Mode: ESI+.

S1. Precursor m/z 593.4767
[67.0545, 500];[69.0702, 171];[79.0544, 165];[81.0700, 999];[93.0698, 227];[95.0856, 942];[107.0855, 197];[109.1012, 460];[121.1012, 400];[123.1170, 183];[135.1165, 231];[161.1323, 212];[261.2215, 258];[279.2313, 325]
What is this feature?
Composition C36H65O6+; not identified further. Eluted at 7.5 min.
Annotated peaks: 279.2313: C18H31O2+; 261.2215: C18H29O+; 161.1323: C12H17+; 135.1165: C10H15+; 123.1170: C9H15+; 121.1012: C9H13+; 109.1012: C8H13+; 107.0855: C8H11+; 95.0856: C7H11+; 93.0698: C7H9+; 81.0700: C6H9+; 79.0544: C6H7+; 69.0702: C5H9+; 67.0545: C5H7+

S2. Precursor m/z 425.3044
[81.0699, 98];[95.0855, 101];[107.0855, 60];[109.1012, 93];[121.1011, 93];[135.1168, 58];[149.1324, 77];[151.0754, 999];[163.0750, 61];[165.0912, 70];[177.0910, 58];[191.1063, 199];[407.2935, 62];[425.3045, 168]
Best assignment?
Composition C28H41O3+; not identified further. Eluted at 7.6 min.
Annotated peaks: 425.3045: C28H41O3+ precursor; 407.2935: C28H39O2+ loss of H2O; 191.1063: C12H15O2+; 177.0910: C11H13O2+; 165.0912: C10H13O2+; 163.0750: C10H11O2+; 151.0754: C9H11O2+; 149.1324: C11H17+; 135.1168: C10H15+; 121.1011: C9H13+; 109.1012: C8H13+; 107.0855: C8H11+; 95.0855: C7H11+; 81.0699: C6H9+

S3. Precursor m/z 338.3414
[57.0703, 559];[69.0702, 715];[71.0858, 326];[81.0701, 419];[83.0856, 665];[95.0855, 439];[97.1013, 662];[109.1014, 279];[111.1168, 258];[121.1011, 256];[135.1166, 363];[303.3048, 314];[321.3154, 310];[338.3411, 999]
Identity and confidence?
FA 22:1 amide, C22H43NO, [M+H]+ (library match). Eluted at 7.7 min.
Annotated peaks: 338.3411: C22H44NO+ precursor; 321.3154: C22H41O+ loss of NH3; 303.3048: C22H39+ loss of H2O + NH3; 135.1166: C10H15+; 121.1011: C9H13+; 111.1168: C8H15+; 109.1014: C8H13+; 97.1013: C7H13+; 95.0855: C7H11+; 83.0856: C6H11+; 81.0701: C6H9+; 71.0858: C5H11+; 69.0702: C5H9+; 57.0703: C4H9+

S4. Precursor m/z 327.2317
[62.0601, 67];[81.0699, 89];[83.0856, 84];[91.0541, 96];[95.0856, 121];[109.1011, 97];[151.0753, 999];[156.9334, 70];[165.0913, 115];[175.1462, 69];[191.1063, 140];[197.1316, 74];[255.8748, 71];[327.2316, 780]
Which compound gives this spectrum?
Composition C22H31O2+; not identified further. Eluted at 7.7 min.
Annotated peaks: 327.2316: C22H31O2+ precursor; 197.1316: C15H17+ loss of C7H14O2; 191.1063: C12H15O2+ loss of C10H16; 165.0913: C10H13O2+ loss of C12H18; 151.0753: C9H11O2+ loss of C13H20; 109.1011: C8H13+; 95.0856: C7H11+; 91.0541: C7H7+; 83.0856: C6H11+; 81.0699: C6H9+

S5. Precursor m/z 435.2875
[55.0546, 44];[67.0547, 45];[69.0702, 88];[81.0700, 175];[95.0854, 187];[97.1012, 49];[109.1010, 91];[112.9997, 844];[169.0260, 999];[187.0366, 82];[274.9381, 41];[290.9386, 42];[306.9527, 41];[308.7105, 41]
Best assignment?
Likely formula C22H43O6P ([M+H]+, ion C22H44O6P+). Eluted at 7.7 min.
Structure candidates for C22H43O6P [M+H]+, most likely first: 0.15 CCCCCCCCC=CCCCCCCC=COCC(O)COP(=O)(O)OC (in silico); 0.85 something else
Annotated peaks: 187.0366: C4H12O6P+; 169.0260: C4H10O5P+; 112.9997: CH6O4P+; 109.1010: C8H13+; 97.1012: C7H13+; 95.0854: C7H11+; 81.0700: C6H9+; 69.0702: C5H9+; 67.0547: C5H7+; 55.0546: C4H7+

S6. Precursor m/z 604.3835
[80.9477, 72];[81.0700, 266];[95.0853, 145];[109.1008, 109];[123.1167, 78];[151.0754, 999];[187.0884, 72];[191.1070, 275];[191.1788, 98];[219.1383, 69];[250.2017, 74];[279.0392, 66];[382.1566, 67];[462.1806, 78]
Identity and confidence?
Likely formula C34H50O8 ([M+NH4]+, ion C34H54NO8+). Eluted at 7.8 min.
Annotated peaks: 250.2017: C12H28NO4+; 219.1383: C14H19O2+; 191.1788: C14H23+; 191.1070: C12H15O2+; 151.0754: C9H11O2+; 123.1167: C9H15+; 109.1008: C8H13+; 95.0853: C7H11+; 81.0700: C6H9+

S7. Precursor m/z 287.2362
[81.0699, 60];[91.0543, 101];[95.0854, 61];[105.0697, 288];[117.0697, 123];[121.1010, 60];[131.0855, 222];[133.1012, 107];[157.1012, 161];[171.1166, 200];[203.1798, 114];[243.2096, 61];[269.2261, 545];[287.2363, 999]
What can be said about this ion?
Composition C20H31O+; not identified further. Eluted at 7.8 min.
Annotated peaks: 287.2363: C20H31O+ precursor; 269.2261: C20H29+ loss of H2O; 243.2096: C18H27+ loss of C2H4O; 203.1798: C15H23+ loss of C5H8O; 171.1166: C13H15+ loss of C7H16O; 157.1012: C12H13+ loss of C8H18O; 133.1012: C10H13+ loss of C10H18O; 131.0855: C10H11+ loss of C10H20O; 121.1010: C9H13+ loss of C11H18O; 117.0697: C9H9+ loss of C11H22O; 105.0697: C8H9+ loss of C12H22O; 95.0854: C7H11+ loss of C13H20O; 91.0543: C7H7+ loss of C13H24O; 81.0699: C6H9+

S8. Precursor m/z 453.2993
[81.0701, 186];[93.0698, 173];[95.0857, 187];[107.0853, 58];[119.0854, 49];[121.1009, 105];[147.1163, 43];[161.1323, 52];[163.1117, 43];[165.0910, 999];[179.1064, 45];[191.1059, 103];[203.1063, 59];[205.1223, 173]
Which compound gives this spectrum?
Composition C29H41O4+; not identified further. Class: Prenol lipids. Eluted at 7.8 min.
Annotated peaks: 205.1223: C13H17O2+; 203.1063: C13H15O2+; 191.1059: C12H15O2+; 179.1064: C11H15O2+; 165.0910: C10H13O2+; 163.1117: C11H15O+; 161.1323: C12H17+; 147.1163: C11H15+; 121.1009: C9H13+; 119.0854: C9H11+; 107.0853: C8H11+; 95.0857: C7H11+; 93.0698: C7H9+; 81.0701: C6H9+

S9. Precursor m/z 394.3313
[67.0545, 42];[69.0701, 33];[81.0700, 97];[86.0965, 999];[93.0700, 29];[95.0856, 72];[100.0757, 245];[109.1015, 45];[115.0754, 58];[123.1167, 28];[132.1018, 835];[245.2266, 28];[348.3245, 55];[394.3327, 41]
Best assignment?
Lipid FA 18:2 amide of leucine (C24H43NO3, [M+H]+), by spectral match. The chain is known only by its carbons and double bonds. Belongs to N-acyl amide. Eluted at 7.9 min.
Annotated peaks: 394.3327: C24H44NO3+ precursor; 348.3245: C23H42NO+ loss of CH2O2; 245.2266: C18H29+ loss of C6H15NO3; 132.1018: C6H14NO2+; 123.1167: C9H15+; 109.1015: C8H13+; 95.0856: C7H11+; 93.0700: C7H9+; 86.0965: C5H12N+; 81.0700: C6H9+; 69.0701: C5H9+; 67.0545: C5H7+

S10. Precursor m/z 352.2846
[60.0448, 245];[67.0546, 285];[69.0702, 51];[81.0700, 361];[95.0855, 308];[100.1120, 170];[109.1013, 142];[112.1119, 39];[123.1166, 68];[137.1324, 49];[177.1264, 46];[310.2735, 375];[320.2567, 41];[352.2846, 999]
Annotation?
Composition C21H38NO3+; not identified further. Class: Fatty Acyls. Eluted at 7.9 min.
Annotated peaks: 352.2846: C21H38NO3+ precursor; 310.2735: C19H36NO2+ loss of C2H2O; 177.1264: C12H17O+ loss of C9H21NO2; 137.1324: C10H17+; 123.1166: C9H15+; 112.1119: C7H14N+; 109.1013: C8H13+; 100.1120: C6H14N+; 95.0855: C7H11+; 81.0700: C6H9+; 69.0702: C5H9+; 67.0546: C5H7+; 60.0448: C2H6NO+

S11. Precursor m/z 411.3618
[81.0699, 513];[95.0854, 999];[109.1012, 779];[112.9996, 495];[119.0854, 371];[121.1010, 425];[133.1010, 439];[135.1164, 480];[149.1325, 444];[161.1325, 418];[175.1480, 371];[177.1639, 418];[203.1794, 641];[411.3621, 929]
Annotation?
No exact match. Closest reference: Beta-Boswellic acid, CC1CCC2(C)CCC3(C)C(=CCC4C5(C)CCC(O)C(C)(C(=O)O)C5CCC43C)C2C1C ([M+H-H2O]+ 439.3571), shifted by -27.9949 (-CO). 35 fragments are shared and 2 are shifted. That gives C29H47O+. The formula is firmer than the structure. Eluted at 7.9 min.
Annotated peaks: 411.3621: C29H47O+ precursor; 203.1794: C15H23+; 177.1639: C13H21+; 175.1480: C13H19+; 161.1325: C12H17+; 149.1325: C11H17+; 135.1164: C10H15+; 133.1010: C10H13+; 121.1010: C9H13+; 119.0854: C9H11+; 109.1012: C8H13+; 95.0854: C7H11+; 81.0699: C6H9+

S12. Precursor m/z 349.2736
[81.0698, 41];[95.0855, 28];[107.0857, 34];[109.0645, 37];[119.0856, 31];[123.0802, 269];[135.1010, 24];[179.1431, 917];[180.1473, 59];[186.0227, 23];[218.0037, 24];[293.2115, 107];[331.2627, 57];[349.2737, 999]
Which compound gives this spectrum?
Composition C22H37O3+; not identified further. Eluted at 7.9 min.
Annotated peaks: 349.2737: C22H37O3+ precursor; 331.2627: C22H35O2+ loss of H2O; 293.2115: C18H29O3+ loss of C4H8; 179.1431: C12H19O+ loss of C10H18O2; 123.0802: C8H11O+; 109.0645: C7H9O+; 81.0698: C6H9+

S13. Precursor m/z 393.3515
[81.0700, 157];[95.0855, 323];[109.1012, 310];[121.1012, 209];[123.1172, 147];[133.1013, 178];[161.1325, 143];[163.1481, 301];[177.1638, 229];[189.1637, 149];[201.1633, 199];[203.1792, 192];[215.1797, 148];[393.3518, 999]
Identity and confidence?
Composition C29H45+; not identified further. Eluted at 8.0 min.
Annotated peaks: 393.3518: C29H45+ precursor; 215.1797: C16H23+ loss of C13H22; 203.1792: C15H23+ loss of C14H22; 201.1633: C15H21+ loss of C14H24; 189.1637: C14H21+; 177.1638: C13H21+; 163.1481: C12H19+; 161.1325: C12H17+; 133.1013: C10H13+; 123.1172: C9H15+; 121.1012: C9H13+; 109.1012: C8H13+; 95.0855: C7H11+; 81.0700: C6H9+

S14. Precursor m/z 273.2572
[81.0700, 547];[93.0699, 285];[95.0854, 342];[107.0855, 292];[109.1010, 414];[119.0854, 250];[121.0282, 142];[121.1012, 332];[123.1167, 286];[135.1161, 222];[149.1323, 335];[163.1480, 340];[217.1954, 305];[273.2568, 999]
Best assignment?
Composition C20H33+; not identified further. Eluted at 8.0 min.
Annotated peaks: 273.2568: C20H33+ precursor; 217.1954: C16H25+ loss of C4H8; 163.1480: C12H19+ loss of C8H14; 149.1323: C11H17+ loss of C9H16; 135.1161: C10H15+ loss of C10H18; 123.1167: C9H15+ loss of C11H18; 121.1012: C9H13+ loss of C11H20; 119.0854: C9H11+ loss of C11H22; 109.1010: C8H13+ loss of C12H20; 107.0855: C8H11+ loss of C12H22; 95.0854: C7H11+ loss of C13H22; 93.0699: C7H9+ loss of C13H24; 81.0700: C6H9+ loss of C14H24

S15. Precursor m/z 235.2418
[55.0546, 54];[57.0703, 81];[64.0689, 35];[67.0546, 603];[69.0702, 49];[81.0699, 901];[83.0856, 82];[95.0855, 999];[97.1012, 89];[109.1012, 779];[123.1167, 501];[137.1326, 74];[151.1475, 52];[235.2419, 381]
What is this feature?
Composition C17H31+; not identified further. Eluted at 8.2 min.
Structure candidates, most likely first: 0.07 heptadeca-8,10-dien-7-ol, CCCCCCC=CC=CC(O)CCCCCC as [M+H-H2O]+; 0.07 heptadeca-9,11-dien-8-ol, CCCCCC=CC=CC(O)CCCCCCC as [M+H-H2O]+; 0.07 heptadeca-7,9-dien-6-ol, CCCCCCCC=CC=CC(O)CCCCC as [M+H-H2O]+; 0.07 3Z,6Z,9Z-Heptadecatriene, CCC=CCC=CCC=CCCCCCCC as [M+H]+; 0.72 something else
Annotated peaks: 235.2419: C17H31+ precursor; 151.1475: C11H19+ loss of C6H12; 137.1326: C10H17+ loss of C7H14; 123.1167: C9H15+ loss of C8H16; 109.1012: C8H13+ loss of C9H18; 97.1012: C7H13+ loss of C10H18; 95.0855: C7H11+ loss of C10H20; 83.0856: C6H11+ loss of C11H20; 81.0699: C6H9+ loss of C11H22; 69.0702: C5H9+ loss of C12H22; 67.0546: C5H7+ loss of C12H24; 57.0703: C4H9+ loss of C13H22; 55.0546: C4H7+ loss of C13H24

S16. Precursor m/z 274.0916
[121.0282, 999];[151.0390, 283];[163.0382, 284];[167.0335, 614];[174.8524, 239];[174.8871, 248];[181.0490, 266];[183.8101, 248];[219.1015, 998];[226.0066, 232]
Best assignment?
Composition C11H16NO7+; not identified further. Class: Carboxylic acids and derivatives. Eluted at 8.2 min.
Annotated peaks: 181.0490: C9H9O4+ loss of C2H7NO3; 167.0335: C8H7O4+ loss of C3H9NO3; 163.0382: C9H7O3+ loss of C2H9NO4; 151.0390: C8H7O3+ loss of C3H9NO4; 121.0282: C7H5O2+ loss of C4H11NO5

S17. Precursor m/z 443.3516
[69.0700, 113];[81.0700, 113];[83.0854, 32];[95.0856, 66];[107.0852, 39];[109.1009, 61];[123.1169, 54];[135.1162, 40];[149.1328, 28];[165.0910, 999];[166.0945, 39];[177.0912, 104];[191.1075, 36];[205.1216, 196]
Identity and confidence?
Composition C29H47O3+; not identified further. Class: Prenol lipids. Eluted at 8.4 min.
Annotated peaks: 205.1216: C13H17O2+; 177.0912: C11H13O2+; 165.0910: C10H13O2+; 123.1169: C9H15+; 109.1009: C8H13+; 95.0856: C7H11+; 81.0700: C6H9+; 69.0700: C5H9+

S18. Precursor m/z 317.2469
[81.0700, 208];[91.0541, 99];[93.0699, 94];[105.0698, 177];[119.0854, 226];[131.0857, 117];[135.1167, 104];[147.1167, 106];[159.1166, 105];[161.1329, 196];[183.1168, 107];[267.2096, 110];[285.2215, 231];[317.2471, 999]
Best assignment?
Composition C21H33O2+; not identified further. Eluted at 8.4 min.
Annotated peaks: 317.2471: C21H33O2+ precursor; 285.2215: C20H29O+ loss of CH4O; 267.2096: C20H27+ loss of CH6O2; 161.1329: C12H17+ loss of C9H16O2; 159.1166: C12H15+ loss of C9H18O2; 147.1167: C11H15+ loss of C10H18O2; 135.1167: C10H15+ loss of C11H18O2; 131.0857: C10H11+ loss of C11H22O2; 119.0854: C9H11+ loss of C12H22O2; 105.0698: C8H9+; 93.0699: C7H9+; 91.0541: C7H7+; 81.0700: C6H9+

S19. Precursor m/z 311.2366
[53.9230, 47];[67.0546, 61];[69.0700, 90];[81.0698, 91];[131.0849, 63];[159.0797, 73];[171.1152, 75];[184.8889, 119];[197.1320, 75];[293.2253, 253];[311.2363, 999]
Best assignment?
Composition C22H31O+; not identified further. Eluted at 8.6 min.
Annotated peaks: 311.2363: C22H31O+ precursor; 293.2253: C22H29+ loss of H2O; 197.1320: C15H17+ loss of C7H14O; 159.0797: C11H11O+ loss of C11H20; 131.0849: C10H11+ loss of C12H20O; 81.0698: C6H9+; 69.0700: C5H9+; 67.0546: C5H7+

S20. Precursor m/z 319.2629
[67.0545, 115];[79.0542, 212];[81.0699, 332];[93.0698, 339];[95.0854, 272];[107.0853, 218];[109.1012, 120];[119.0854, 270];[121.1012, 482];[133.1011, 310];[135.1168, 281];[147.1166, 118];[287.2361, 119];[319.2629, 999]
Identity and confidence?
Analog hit: FA 20:3;O | [M+H-H2O]+ | delta +14.0157 | +CH2. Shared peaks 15, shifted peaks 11. Ion formula C21H35O2+. Most simply one more CH2 (methylated form or homolog), position undetermined. The link is tentative. Eluted at 8.7 min.
Annotated peaks: 319.2629: C21H35O2+ precursor; 287.2361: C20H31O+ loss of CH4O; 147.1166: C11H15+ loss of C10H20O2; 135.1168: C10H15+ loss of C11H20O2; 133.1011: C10H13+ loss of C11H22O2; 121.1012: C9H13+ loss of C12H22O2; 119.0854: C9H11+; 109.1012: C8H13+; 107.0853: C8H11+; 95.0854: C7H11+; 93.0698: C7H9+; 81.0699: C6H9+; 79.0542: C6H7+; 67.0545: C5H7+

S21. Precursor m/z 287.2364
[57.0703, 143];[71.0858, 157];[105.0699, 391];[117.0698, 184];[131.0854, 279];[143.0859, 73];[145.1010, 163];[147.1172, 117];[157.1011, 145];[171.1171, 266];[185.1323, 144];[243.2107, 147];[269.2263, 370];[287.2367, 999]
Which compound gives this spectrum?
Composition C20H31O+; not identified further. Eluted at 8.7 min.
Annotated peaks: 287.2367: C20H31O+ precursor; 269.2263: C20H29+ loss of H2O; 243.2107: C18H27+ loss of C2H4O; 185.1323: C14H17+ loss of C6H14O; 171.1171: C13H15+ loss of C7H16O; 157.1011: C12H13+ loss of C8H18O; 147.1172: C11H15+ loss of C9H16O; 145.1010: C11H13+ loss of C9H18O; 143.0859: C11H11+ loss of C9H20O; 131.0854: C10H11+ loss of C10H20O; 117.0698: C9H9+ loss of C11H22O; 105.0699: C8H9+ loss of C12H22O; 71.0858: C5H11+; 57.0703: C4H9+

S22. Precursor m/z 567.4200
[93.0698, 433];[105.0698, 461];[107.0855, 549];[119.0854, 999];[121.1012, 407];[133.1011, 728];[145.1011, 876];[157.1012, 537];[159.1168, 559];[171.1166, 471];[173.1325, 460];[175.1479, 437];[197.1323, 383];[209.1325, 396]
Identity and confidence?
Likely formula C40H54O2 ([M+H]+, ion C40H55O2+). Class: Prenol lipids. Eluted at 9.0 min.
Structure candidates for C40H54O2 [M+H]+, most likely first: 0.11 Diatoxanthin, CC(C#CC1=C(C)CC(O)CC1(C)C)=CC=CC(C)=CC=CC=C(C)C=CC=C(C)C=CC1=C(C)CC(O)CC1(C)C; 0.89 something else
Annotated peaks: 209.1325: C16H17+; 197.1323: C15H17+; 175.1479: C13H19+; 173.1325: C13H17+; 171.1166: C13H15+; 159.1168: C12H15+; 157.1012: C12H13+; 145.1011: C11H13+; 133.1011: C10H13+; 121.1012: C9H13+; 119.0854: C9H11+; 107.0855: C8H11+; 105.0698: C8H9+; 93.0698: C7H9+

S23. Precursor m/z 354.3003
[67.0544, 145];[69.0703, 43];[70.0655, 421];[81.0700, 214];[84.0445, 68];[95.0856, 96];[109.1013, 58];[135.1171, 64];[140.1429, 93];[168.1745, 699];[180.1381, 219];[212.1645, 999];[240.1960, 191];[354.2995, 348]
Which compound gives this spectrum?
Composition C21H40NO3+; not identified further. Eluted at 9.2 min.
Annotated peaks: 354.2995: C21H40NO3+ precursor; 240.1960: C14H26NO2+ loss of C7H14O; 212.1645: C12H22NO2+ loss of C9H18O; 180.1381: C11H18NO+ loss of C10H22O2; 168.1745: C11H22N+ loss of C10H18O3; 140.1429: C9H18N+; 135.1171: C10H15+; 109.1013: C8H13+; 95.0856: C7H11+; 84.0445: C4H6NO+; 81.0700: C6H9+; 70.0655: C4H8N+; 69.0703: C5H9+; 67.0544: C5H7+

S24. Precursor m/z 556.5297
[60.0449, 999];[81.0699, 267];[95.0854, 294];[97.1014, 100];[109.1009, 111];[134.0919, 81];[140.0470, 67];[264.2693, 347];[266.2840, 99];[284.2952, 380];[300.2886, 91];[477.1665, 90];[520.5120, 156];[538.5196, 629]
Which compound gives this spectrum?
Likely formula C34H69NO4 ([M+H]+, ion C34H70NO4+). Class: Sphingolipids. Eluted at 9.3 min.
Annotated peaks: 538.5196: C34H68NO3+ loss of H2O; 300.2886: C18H38NO2+; 284.2952: C18H38NO+; 266.2840: C18H36N+; 264.2693: C18H34N+; 109.1009: C8H13+; 97.1014: C7H13+; 95.0854: C7H11+; 81.0699: C6H9+; 60.0449: C2H6NO+

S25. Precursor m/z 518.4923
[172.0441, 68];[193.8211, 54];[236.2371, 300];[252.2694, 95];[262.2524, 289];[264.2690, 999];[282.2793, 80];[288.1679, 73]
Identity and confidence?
Cer 34:2;O2, C34H65NO3, [M+H-H2O]+; ceramide by its class-specific fragments. Eluted at 9.9 min.
Annotated peaks: 282.2793: C18H36NO+; 264.2690: C18H34N+; 262.2524: C18H32N+; 252.2694: C17H34N+; 236.2371: C16H30N+

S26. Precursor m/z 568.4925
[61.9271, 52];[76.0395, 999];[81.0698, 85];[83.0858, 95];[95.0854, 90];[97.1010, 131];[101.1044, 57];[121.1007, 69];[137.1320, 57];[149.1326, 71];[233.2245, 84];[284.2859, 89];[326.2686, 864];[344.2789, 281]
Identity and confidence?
Composition C34H66NO5+; not identified further. Class: Carboxylic acids and derivatives. Eluted at 10.2 min.
Annotated peaks: 344.2789: C19H38NO4+; 326.2686: C19H36NO3+; 149.1326: C11H17+; 137.1320: C10H17+; 121.1007: C9H13+; 97.1010: C7H13+; 95.0854: C7H11+; 83.0858: C6H11+; 81.0698: C6H9+; 76.0395: C2H6NO2+

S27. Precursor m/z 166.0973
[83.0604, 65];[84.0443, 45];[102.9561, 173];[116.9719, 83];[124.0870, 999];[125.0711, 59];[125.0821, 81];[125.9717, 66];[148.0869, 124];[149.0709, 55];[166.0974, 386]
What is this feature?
Likely formula C8H11N3O ([M+H]+, ion C8H12N3O+). Eluted at 11.7 min.
Structure candidates for C8H11N3O [M+H]+, most likely first: 0.08 N-(4,6-dimethylpyrimidin-2-yl)acetamide, CC(=O)Nc1nc(C)cc(C)n1; 0.04 N-(2,6-dimethylpyrimidin-4-yl)acetamide, CC(=O)Nc1cc(C)nc(C)n1 (in silico); 0.04 1-(4,6-dimethyl-1,3,5-triazin-2-yl)propan-2-one, CC(=O)Cc1nc(C)nc(C)n1; 0.84 something else
Annotated peaks: 166.0974: C8H12N3O+ precursor; 149.0709: C8H9N2O+ loss of NH3; 148.0869: C8H10N3+ loss of H2O; 125.0711: C6H9N2O+ loss of C2H3N; 124.0870: C6H10N3+ loss of C2H2O; 84.0443: C4H6NO+ loss of C4H6N2; 83.0604: C4H7N2+ loss of C4H5NO

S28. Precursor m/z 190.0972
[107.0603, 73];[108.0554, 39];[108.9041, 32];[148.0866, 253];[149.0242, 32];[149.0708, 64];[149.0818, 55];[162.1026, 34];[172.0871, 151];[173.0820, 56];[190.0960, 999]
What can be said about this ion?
Likely formula C10H11N3O ([M+H]+, ion C10H12N3O+). Eluted at 11.7 min.
Structure candidates for C10H11N3O [M+H]+, most likely first: 0.10 Cc1cc(C)n2c(=O)cc(C)nc2n1 (in silico); 0.90 something else
Annotated peaks: 190.0960: C10H12N3O+ precursor; 172.0871: C10H10N3+ loss of H2O; 162.1026: C9H12N3+ loss of CO; 149.0708: C8H9N2O+ loss of C2H3N; 148.0866: C8H10N3+ loss of C2H2O; 108.0554: C5H6N3+ loss of C5H6O; 107.0603: C6H7N2+ loss of C4H5NO

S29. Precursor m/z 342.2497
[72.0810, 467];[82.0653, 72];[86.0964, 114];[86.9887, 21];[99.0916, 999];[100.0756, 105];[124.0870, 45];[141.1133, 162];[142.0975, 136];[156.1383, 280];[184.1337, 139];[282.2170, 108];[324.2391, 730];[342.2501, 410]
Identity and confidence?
Likely formula C16H31N5O3 ([M+H]+, ion C16H32N5O3+). Class: Carboxylic acids and derivatives. Eluted at 11.8 min.
Structure candidates for C16H31N5O3 [M+H]+, most likely first: 0.15 CCCC(=O)NC(CC(C)C)C(=O)NC(C=O)CCCN=C(N)N; 0.04 CC(C)CC(=O)NC(C(=O)NC(C=O)CCCNC(=N)N)C(C)C (in silico); 0.81 something else
Annotated peaks: 342.2501: C16H32N5O3+ precursor; 324.2391: C16H30N5O2+ loss of H2O; 282.2170: C15H28N3O2+ loss of CH4N2O; 184.1337: C10H18NO2+ loss of C6H14N4O; 156.1383: C9H18NO+ loss of C7H14N4O2; 142.0975: C6H12N3O+; 141.1133: C6H13N4+; 124.0870: C6H10N3+; 100.0756: C5H10NO+; 99.0916: C5H11N2+; 86.0964: C5H12N+; 82.0653: C5H8N+; 72.0810: C4H10N+

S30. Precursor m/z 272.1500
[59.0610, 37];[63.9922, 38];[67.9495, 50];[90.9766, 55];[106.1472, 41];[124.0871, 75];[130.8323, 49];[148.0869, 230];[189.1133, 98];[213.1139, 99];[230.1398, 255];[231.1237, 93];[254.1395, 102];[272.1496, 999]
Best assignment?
Level 4: C14H17N5O | [M+H]+. Eluted at 11.8 min.
Annotated peaks: 272.1496: C14H18N5O+ precursor; 254.1395: C14H16N5+ loss of H2O; 231.1237: C12H15N4O+ loss of C2H3N; 230.1398: C12H16N5+ loss of C2H2O; 213.1139: C12H13N4+ loss of C2H5NO; 189.1133: C10H13N4+ loss of C4H5NO; 148.0869: C8H10N3+ loss of C6H8N2O; 124.0871: C6H10N3+ loss of C8H8N2O; 59.0610: C2H7N2+

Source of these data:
Sample origin: Homo sapiens
MS platform: Q Exactive
Preparation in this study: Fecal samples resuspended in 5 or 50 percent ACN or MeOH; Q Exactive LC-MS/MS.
Extract: 50% methanol
Material: feces
Data set: Fecal characterization test dataset
Keywords: feces
